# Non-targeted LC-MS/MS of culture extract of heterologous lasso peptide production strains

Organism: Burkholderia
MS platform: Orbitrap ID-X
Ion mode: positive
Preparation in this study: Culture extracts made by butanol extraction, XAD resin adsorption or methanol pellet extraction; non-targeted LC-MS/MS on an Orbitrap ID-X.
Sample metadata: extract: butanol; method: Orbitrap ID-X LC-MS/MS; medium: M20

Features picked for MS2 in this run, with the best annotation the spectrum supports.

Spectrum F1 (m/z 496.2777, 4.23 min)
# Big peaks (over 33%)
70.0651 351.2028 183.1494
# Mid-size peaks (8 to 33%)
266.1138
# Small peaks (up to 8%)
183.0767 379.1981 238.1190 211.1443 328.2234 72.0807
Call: C23H38N5O7+; most likely C23H37N5O7 as [M+H]+. No structure assigned. (p = 0.94).
Candidates for C23H37N5O7 [M+H]+, with the chance of each: 8% CCC(C)C(NC(=O)C1CCCN1C(=O)CNC(=O)C1CCC(=O)N1)C(=O)NC(C(=O)O)C(C)C (in silico); 6% CC(C)CC(NC(=O)C1CCCN1C(=O)CNC(=O)C1CCC(=O)N1)C(=O)NC(C(=O)O)C(C)C (in silico); 86% something else

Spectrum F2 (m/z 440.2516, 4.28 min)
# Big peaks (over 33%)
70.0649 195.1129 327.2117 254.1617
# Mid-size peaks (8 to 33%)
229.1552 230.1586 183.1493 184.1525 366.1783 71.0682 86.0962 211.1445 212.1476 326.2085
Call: C20H34N5O6+; most likely C20H33N5O6 as [M+H]+. No structure assigned. (p = 0.95)

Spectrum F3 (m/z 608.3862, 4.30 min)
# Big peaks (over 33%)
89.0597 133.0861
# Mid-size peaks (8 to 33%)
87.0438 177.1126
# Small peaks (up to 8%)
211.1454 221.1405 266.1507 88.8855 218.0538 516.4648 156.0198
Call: Best structure, with high confidence: HO-PEG13-OH, OCCOCCOCCOCCOCCOCCOCCOCCOCCOCCOCCOCCOCCO (C26H54O14, [M+NH4]+). Class: Organooxygen compounds. (p = 0.96).
Candidates for C26H54O14 [M+NH4]+, with the chance of each: 96% HO-PEG13-OH, OCCOCCOCCOCCOCCOCCOCCOCCOCCOCCOCCOCCOCCO; 4% something else

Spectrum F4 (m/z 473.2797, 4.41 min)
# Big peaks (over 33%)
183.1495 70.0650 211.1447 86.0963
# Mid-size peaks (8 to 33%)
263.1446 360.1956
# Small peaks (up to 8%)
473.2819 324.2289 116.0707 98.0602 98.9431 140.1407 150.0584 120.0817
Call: C25H37N4O5+; most likely C25H36N4O5 as [M+H]+. No structure assigned. Class: Polypeptides. (p = 0.98).
Candidates for C25H36N4O5 [M+H]+, with the chance of each: 12% CCC(C)C(N)C(=O)N1CCCC1C(=O)N1CCCC1C(=O)NC(Cc1ccccc1)C(=O)O (in silico); 6% CC(C)CC(N)C(=O)N1CCCC1C(=O)N1CCCC1C(=O)NC(Cc1ccccc1)C(=O)O (in silico); 82% something else

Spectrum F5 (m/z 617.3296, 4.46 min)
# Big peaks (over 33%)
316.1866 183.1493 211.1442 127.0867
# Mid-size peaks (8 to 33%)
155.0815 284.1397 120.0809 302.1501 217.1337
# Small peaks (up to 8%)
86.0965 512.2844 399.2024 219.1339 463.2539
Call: C30H45N6O8+; most likely C30H44N6O8 as [M+H]+. No structure assigned. (p = 0.97).
Candidates for C30H44N6O8 [M+H]+, with the chance of each: 8% CC(C)CC(NC(=O)C1CCCN1C(=O)C(Cc1ccccc1)NC(=O)C1CCCN1C(=O)CN)C(=O)NC(CO)C(=O)O (in silico); 8% CCC(C)C(NC(=O)C1CCCN1C(=O)C(Cc1ccccc1)NC(=O)C1CCCN1C(=O)CN)C(=O)NC(CO)C(=O)O (in silico); 84% something else

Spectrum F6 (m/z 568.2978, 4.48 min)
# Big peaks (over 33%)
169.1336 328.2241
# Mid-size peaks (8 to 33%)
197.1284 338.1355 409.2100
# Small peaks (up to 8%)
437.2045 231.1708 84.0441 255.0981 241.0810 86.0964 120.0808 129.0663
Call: C26H42N5O9+; most likely C26H41N5O9 as [M+H]+. No structure assigned. (p = 0.98).
Candidates for C26H41N5O9 [M+H]+, with the chance of each: 8% CC(C)CC(NC(=O)C(NC(=O)C1CCCN1C(=O)C(CCC(=O)O)NC(=O)C1CCC(=O)N1)C(C)C)C(=O)O (in silico); 3% CCC(C)C(NC(=O)C(NC(=O)C1CCCN1C(=O)C(CCC(=O)O)NC(=O)C1CCC(=O)N1)C(C)C)C(=O)O (in silico); 89% something else

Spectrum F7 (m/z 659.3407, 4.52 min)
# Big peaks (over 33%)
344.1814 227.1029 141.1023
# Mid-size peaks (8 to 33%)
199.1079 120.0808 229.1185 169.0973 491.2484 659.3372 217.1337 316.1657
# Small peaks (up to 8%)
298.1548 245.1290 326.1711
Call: C32H47N6O9+; most likely C32H46N6O9 as [M+H]+. No structure assigned. Class: Carboxylic acids and derivatives. (p = 0.99).
Candidates for C32H46N6O9 [M+H]+, with the chance of each: 23% CC(N)C(=O)N1CCCC1C(=O)NC(Cc1ccccc1)C(=O)N1CCCC1C(=O)NC(CCC(=O)O)C(=O)NC(C(=O)O)C(C)C (in silico); 77% something else

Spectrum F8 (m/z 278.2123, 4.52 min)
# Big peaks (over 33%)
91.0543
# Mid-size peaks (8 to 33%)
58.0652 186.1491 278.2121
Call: C17H28NO2+; most likely C17H28NO2 as [M]+. No structure assigned. Class: Benzene and substituted derivatives. (p = 0.91).
Candidates for C17H28NO2 [M]+, with the chance of each: 24% C[N+](C)(CCCCCCCC(=O)O)Cc1ccccc1 (in silico); 76% something else

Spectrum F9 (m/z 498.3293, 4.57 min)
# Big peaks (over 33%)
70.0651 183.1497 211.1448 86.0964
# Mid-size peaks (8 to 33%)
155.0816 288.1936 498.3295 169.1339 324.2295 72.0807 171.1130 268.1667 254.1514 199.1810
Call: C24H44N5O6+; most likely C24H43N5O6 as [M+H]+. No structure assigned. Class: Polypeptides. (p = 0.96)

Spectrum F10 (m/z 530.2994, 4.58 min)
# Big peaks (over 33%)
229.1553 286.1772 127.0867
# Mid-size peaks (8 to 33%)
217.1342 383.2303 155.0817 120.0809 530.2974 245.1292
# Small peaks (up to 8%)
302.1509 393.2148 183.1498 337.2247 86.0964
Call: C27H40N5O6+; most likely C27H39N5O6 as [M+H]+. No structure assigned. (p = 0.99).
Candidates for C27H39N5O6 [M+H]+, with the chance of each: 30% CCC(C)C(NC(=O)C1CCCN1C(=O)CNC(=O)C1CCCN1C(=O)C(N)Cc1ccccc1)C(=O)O; 7% CC(C)CC(NC(=O)C1CCCN1C(=O)CNC(=O)C1CCCN1C(=O)C(N)Cc1ccccc1)C(=O)O (in silico); 63% something else

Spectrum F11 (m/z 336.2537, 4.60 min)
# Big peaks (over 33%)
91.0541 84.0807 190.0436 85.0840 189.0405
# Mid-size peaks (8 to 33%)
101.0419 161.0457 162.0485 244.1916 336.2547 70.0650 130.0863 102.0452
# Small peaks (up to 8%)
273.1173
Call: Ion formula C20H34NO3+; adduct and structure open. (p = 0.98)

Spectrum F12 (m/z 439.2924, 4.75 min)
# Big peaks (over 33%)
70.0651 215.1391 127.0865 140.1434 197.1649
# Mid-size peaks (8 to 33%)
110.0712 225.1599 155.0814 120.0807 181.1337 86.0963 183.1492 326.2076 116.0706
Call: C22H39N4O5+; most likely C22H38N4O5 as [M+H]+. No structure assigned. (p = 0.90)

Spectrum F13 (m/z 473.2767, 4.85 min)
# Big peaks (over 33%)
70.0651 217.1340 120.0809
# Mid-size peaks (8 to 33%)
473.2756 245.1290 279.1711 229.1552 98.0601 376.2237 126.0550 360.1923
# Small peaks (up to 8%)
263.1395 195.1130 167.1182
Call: C25H37N4O5+; most likely C25H36N4O5 as [M+H]+. No structure assigned. (p = 1.00).
Candidates for C25H36N4O5 [M+H]+, with the chance of each: 16% CC(C)CC(NC(=O)C(Cc1ccccc1)NC(=O)C1CCCN1C(=O)C1CCCN1)C(=O)O (in silico); 7% CCC(C)C(NC(=O)C(Cc1ccccc1)NC(=O)C1CCCN1C(=O)C1CCCN1)C(=O)O (in silico); 77% something else

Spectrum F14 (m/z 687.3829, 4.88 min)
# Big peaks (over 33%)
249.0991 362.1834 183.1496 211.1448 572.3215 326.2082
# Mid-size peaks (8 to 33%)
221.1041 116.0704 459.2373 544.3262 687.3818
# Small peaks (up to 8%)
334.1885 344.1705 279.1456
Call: C33H51N8O8+; most likely C33H50N8O8 as [M+H]+. No structure assigned. (p = 0.97).
Candidates for C33H50N8O8 [M+H]+, with the chance of each: 7% CC(C)CC(NC(=O)C1CCCN1C(=O)C(CC(C)C)NC(=O)C(Cc1cnc[nH]1)NC(=O)C1CCC(=O)N1)C(=O)N1CCCC1C(=O)O (in silico); 5% CCC(C)C(NC(=O)C1CCCN1C(=O)C(CC(C)C)NC(=O)C(Cc1cnc[nH]1)NC(=O)C1CCC(=O)N1)C(=O)N1CCCC1C(=O)O (in silico); 88% something else

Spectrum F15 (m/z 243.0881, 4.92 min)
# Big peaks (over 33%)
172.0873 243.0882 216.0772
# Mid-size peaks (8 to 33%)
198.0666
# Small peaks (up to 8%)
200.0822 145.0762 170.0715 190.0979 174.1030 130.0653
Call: [M+H]+, C12H10N4O2, Cc1cc2nc3nc(O)nc(O)c3nc2cc1C, lumichrome [level 2]

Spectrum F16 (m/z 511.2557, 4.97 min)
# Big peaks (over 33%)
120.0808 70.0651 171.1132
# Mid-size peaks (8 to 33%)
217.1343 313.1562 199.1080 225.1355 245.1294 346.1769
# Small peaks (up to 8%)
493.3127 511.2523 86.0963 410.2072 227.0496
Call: C27H35N4O6+; most likely C27H34N4O6 as [M+H]+. No structure assigned. (p = 0.95).
Candidates for C27H34N4O6 [M+H]+, with the chance of each: 19% CC(O)C(N)C(=O)N1CCCC1C(=O)NC(Cc1ccccc1)C(=O)NC(Cc1ccccc1)C(=O)O (in silico); 81% something else

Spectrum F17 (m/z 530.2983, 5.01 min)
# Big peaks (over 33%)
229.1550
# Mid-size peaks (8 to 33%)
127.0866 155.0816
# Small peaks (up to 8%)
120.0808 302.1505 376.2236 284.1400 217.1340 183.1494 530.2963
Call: C27H40N5O6+; most likely C27H39N5O6 as [M+H]+. No structure assigned. Class: Polypeptides. (p = 0.98).
Candidates for C27H39N5O6 [M+H]+, with the chance of each: 49% CCC(C)C(NC(=O)C1CCCN1C(=O)C(Cc1ccccc1)NC(=O)C1CCCN1C(=O)CN)C(=O)O; 21% CC(C)CC(NC(=O)C1CCCN1C(=O)C(Cc1ccccc1)NC(=O)C1CCCN1C(=O)CN)C(=O)O; 30% something else

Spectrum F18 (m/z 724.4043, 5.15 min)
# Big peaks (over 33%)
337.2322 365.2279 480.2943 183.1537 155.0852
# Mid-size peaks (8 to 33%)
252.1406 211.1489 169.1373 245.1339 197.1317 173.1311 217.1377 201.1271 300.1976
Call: Unknown.

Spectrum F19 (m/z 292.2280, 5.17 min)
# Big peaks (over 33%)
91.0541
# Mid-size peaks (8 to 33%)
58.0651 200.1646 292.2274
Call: C18H30NO2+; most likely C18H30NO2 as [M]+. No structure assigned. (p = 0.92).
Candidates for C18H30NO2 [M]+, with the chance of each: 13% C[N+](C)(CCCCCCCCC(=O)O)Cc1ccccc1 (in silico); 87% something else

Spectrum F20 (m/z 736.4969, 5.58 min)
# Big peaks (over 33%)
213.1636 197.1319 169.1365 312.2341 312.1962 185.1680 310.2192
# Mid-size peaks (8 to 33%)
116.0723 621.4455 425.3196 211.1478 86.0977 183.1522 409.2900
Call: No annotation.
